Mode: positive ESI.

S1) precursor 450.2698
83.0493 [8%] <C5H7O+> | 97.0650 [5%] <C6H9O+> | 101.0598 [20%] <C5H9O2+> | 111.0441 [57%] <C6H7O2+> | 115.0754 [18%] <C6H11O2+> | 129.0546 [48%] <C6H9O3+> | 143.0704 [52%] <C7H11O3+> | 147.0652 [23%] <C6H11O4+> | 161.0810 [75%] <C7H13O4+> | 183.1018 [19%] <C10H15O3+> | 201.1122 [39%] <C10H17O4+> | 215.1280 [100%] <C11H19O4+> | 233.1383 [5%] <C11H21O5+> | 329.1594 [4%] | 361.1863 [10%] <C17H29O8+ loss of C4H11NO>
Likely formula C21H36O9 ([M+NH4]+, ion C21H40NO9+). Confidence 0.98. Elutes at 8.9 min.

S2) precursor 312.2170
89.0598 [7%] | 107.0856 [5%] <C8H11+> | 109.1012 [5%] <C8H13+> | 121.1013 [6%] <C9H13+> | 133.0649 [7%] <C9H9O+> | 135.1016 [48%] <C6H15O3+> | 161.0962 [100%] <C11H13O+> | 184.1336 [5%] <C10H18NO2+> | 277.1801 [5%] <C17H25O3+ loss of H2O + NH3> | 277.2160 [5%]
Likely formula C17H26O4 ([M+NH4]+, ion C17H30NO4+). Confidence 0.93. Elutes at 8.9 min.

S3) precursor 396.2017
95.0492 [7%] <C6H7O+> | 95.0856 [7%] <C7H11+> | 105.0335 [11%] <C7H5O+> | 105.0699 [9%] <C8H9+> | 107.0856 [6%] <C8H11+> | 123.0804 [14%] <C8H11O+> | 125.0598 [35%] <C7H9O2+> | 133.0648 [12%] <C9H9O+> | 143.0857 [4%] <C11H11+> | 149.0598 [100%] <C9H9O2+> | 151.0754 [87%] <C9H11O2+> | 167.1069 [5%] <C10H15O2+> | 169.0860 [96%] <C9H13O3+> | 211.0966 [37%] <C11H15O4+> | 287.2003 [5%] <C19H27O2+> | 333.2062 [6%]
Likely formula C20H26O7 ([M+NH4]+, ion C20H30NO7+). Confidence 0.99. Elutes at 8.9 min.

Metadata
Source given for the study: environmental samples
Instrument: Q Exactive
Study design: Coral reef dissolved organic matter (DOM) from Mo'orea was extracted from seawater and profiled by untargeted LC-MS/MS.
Material: seawater DOM (PPL extract)
Setting: coral reef, Mo'orea
Method: Q Exactive LC-MS/MS, PPL extract
Study: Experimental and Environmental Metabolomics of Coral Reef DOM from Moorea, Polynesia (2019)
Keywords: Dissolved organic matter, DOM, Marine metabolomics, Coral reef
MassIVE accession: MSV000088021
